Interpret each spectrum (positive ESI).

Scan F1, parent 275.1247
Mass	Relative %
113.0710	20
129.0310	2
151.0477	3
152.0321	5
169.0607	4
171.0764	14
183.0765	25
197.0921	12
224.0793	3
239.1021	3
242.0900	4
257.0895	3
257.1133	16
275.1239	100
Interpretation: Fragments: 257.1133 C11H17N2O5+, 183.0765 C8H11N2O3+, 113.0710 C5H9N2O+. Likely formula C11H18N2O6 ([M+H]+, ion C11H19N2O6+). Retention 31 s.

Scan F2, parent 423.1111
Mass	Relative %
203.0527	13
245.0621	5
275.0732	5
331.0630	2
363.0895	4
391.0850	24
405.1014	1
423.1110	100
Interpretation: Likely formula C14H24O13 ([M+Na]+, ion C14H24NaO13+). Retention 33 s.

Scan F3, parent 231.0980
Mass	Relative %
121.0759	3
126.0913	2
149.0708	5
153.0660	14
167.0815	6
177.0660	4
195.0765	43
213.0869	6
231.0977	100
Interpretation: Likely formula C9H14N2O5 ([M+H]+, ion C9H15N2O5+). Retention 33 s.
Chance of each structure for C9H14N2O5 [M+H]+: CC(=O)c1ncc(C(O)C(O)C(O)CO)[nH]1, p=0.42; OCc1cn2c(n1)C(O)C(O)C(O)C2CO, p=0.09; something else, p=0.49

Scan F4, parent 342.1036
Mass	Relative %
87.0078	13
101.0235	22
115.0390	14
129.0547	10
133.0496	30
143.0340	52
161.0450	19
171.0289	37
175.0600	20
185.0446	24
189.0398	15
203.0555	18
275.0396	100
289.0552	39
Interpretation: Likely formula C11H16O11 ([M+NH4]+, ion C11H20NO11+). Retention 34 s.

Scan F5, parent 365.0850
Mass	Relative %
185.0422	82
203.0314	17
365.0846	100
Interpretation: Main product ions: 203.0314 C9H8NaO4+, 185.0422 C6H10NaO5+. Composition C15H18NaO9+; not identified further. Retention 79 s.
Chance of each structure for C15H18O9 [M+Na]+: Caffeic acid 3-glucoside, O=C(O)C=Cc1ccc(O)c(OC2OC(CO)C(O)C(O)C2O)c1, p=0.21; Glucocaffeic acid, O=C(O)C=Cc1ccc(OC2OC(CO)C(O)C(O)C2O)c(O)c1, p=0.05; O=C(O)C(=Cc1ccc(O)cc1)OC1OC(CO)C(O)C(O)C1O, p=0.04; something else, p=0.70

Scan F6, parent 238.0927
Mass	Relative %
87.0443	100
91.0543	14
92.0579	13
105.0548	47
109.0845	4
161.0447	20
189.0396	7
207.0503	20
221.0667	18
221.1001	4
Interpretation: Peaks explained: 221.0667 C8H13O7+, 207.0503 C7H11O7+, 161.0447 C6H9O5+, 105.0548 C4H9O3+, 91.0543 C7H7+, 87.0443 C4H7O2+. Likely formula C8H12O7 ([M+NH4]+, ion C8H16NO7+). Class: Carboxylic acids and derivatives. Retention 81 s.

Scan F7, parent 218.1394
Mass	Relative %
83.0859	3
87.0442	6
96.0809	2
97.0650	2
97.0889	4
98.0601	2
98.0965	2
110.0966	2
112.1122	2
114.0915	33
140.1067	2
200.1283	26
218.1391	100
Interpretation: Assigned ions: 200.1283 C10H18NO3+, 114.0915 C6H12NO+, 87.0442 C4H7O2+. Composition C10H20NO4+; not identified further. Retention 87 s.

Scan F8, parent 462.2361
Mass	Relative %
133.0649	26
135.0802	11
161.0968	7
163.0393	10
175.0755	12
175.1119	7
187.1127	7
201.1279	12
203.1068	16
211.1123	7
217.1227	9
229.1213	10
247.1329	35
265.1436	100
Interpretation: Likely formula C21H32O10 ([M+NH4]+, ion C21H36NO10+). Class: Prenol lipids. Retention 91 s.
Chance of each structure for C21H32O10 [M+NH4]+: dihydrophaseic acid 4-O-glucoside, CC(C=CC1(O)C2(C)COC1(C)CC(OC1OC(CO)C(O)C(O)C1O)C2)=CC(=O)O, p=0.27; CC1C2(OC3OC(CO)C(O)C(O)C3O)CC34CC(=O)OC3(CC(O)C4C)C1(C)CO2, p=0.05; something else, p=0.68

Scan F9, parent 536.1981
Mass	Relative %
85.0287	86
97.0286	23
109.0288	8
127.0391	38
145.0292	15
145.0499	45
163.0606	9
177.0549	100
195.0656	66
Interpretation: Assigned ions: 177.0549 C10H9O3+, 85.0287 C4H5O2+. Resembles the [M+NH4]+ spectrum of a known compound (C=CCc1ccc(OC2OC(COC3OC(CO)C(O)C(O)C3O)C(O)C(O)C2O)c(O)c1, m/z 492.2076); the precursor differs by +CO2. Ion C22H34NO14+, neutral C22H30O14. The scaffold is a hypothesis. Retention 104 s.

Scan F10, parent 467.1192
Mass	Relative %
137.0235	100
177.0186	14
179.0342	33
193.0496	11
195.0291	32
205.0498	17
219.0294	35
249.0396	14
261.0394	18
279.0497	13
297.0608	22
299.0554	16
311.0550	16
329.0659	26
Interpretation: Likely formula C21H22O12 ([M+H]+, ion C21H23O12+). Retention 115 s.

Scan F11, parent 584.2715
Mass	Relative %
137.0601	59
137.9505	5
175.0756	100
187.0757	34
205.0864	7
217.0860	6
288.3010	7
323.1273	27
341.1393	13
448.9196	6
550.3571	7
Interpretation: Likely formula C28H38O12 ([M+NH4]+, ion C28H42NO12+). Class: Lignan glycosides. Retention 115 s.

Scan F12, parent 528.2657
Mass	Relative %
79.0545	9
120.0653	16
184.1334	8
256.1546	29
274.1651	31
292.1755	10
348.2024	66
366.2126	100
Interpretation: Tentative composition C22H42NO13+. Retention 122 s.

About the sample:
Source: Cucumis melo
Acquired on: Q Exactive
Treatment: Bacillus FZB42
Material: stem 1
Title: bacterized plants
Repository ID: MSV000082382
